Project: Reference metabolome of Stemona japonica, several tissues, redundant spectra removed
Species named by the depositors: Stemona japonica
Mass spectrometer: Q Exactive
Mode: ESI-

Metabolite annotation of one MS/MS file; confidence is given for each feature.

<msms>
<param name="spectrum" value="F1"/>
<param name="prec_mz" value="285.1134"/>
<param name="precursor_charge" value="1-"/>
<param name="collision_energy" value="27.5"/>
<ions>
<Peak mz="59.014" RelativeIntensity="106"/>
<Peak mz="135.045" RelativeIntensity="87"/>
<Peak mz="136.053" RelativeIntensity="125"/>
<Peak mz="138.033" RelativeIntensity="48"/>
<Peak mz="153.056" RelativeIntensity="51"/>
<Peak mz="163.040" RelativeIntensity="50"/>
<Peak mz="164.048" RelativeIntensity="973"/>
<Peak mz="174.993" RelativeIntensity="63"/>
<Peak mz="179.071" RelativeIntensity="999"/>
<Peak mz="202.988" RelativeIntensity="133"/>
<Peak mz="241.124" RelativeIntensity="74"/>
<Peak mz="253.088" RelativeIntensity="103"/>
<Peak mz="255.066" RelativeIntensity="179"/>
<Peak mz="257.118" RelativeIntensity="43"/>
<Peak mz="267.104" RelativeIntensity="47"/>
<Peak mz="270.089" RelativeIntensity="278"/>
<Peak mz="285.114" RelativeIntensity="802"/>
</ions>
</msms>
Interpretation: Ion formula C17H17O4-; adduct and structure open.
Assigned peaks: m/z 59.014 C2H3O2-; m/z 135.045 C8H7O2-; m/z 136.053 C8H8O2-•; m/z 153.056 C8H9O3-; m/z 163.040 C9H7O3-; m/z 164.048 C9H8O3-•; m/z 179.071 C10H11O3-; m/z 241.124 C16H17O2- (loss of CO2); m/z 255.066 C15H11O4- (loss of C2H6); m/z 257.118 C16H17O3- (loss of CO); m/z 267.104 C17H15O3- (loss of H2O); m/z 270.089 C16H14O4-•; m/z 285.114 C17H17O4- (precursor)

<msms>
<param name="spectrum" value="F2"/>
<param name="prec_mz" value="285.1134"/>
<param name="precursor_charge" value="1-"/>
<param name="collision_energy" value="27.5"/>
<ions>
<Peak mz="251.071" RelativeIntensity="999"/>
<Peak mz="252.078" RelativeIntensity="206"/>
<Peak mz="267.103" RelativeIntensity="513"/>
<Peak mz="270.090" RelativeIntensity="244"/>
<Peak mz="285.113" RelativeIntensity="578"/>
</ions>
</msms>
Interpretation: Ion formula C17H17O4-; adduct and structure open.
Assigned peaks: m/z 251.071 C16H11O3- (loss of CH6O); m/z 267.103 C17H15O3- (loss of H2O); m/z 270.090 C16H14O4-•; m/z 285.113 C17H17O4- (precursor)

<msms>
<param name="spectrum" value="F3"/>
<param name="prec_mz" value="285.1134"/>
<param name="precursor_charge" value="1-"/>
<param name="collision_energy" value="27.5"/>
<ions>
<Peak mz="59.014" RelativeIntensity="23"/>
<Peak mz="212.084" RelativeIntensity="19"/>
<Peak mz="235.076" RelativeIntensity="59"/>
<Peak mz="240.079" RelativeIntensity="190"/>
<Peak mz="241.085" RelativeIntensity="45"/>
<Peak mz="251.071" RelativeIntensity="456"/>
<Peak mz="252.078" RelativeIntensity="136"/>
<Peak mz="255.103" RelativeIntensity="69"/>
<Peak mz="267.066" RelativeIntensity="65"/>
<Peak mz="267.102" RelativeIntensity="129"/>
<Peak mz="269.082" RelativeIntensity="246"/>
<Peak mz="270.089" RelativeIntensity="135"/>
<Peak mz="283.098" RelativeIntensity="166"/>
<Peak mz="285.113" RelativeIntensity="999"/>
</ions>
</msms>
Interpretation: Ion formula C17H17O4-; adduct and structure open.
Assigned peaks: m/z 59.014 C2H3O2-; m/z 235.076 C16H11O2- (loss of CH6O2); m/z 240.079 C15H12O3-•; m/z 251.071 C16H11O3- (loss of CH6O); m/z 255.103 C16H15O3- (loss of CH2O); m/z 267.102 C17H15O3- (loss of H2O); m/z 269.082 C16H13O4- (loss of CH4); m/z 270.089 C16H14O4-•; m/z 285.113 C17H17O4- (precursor)
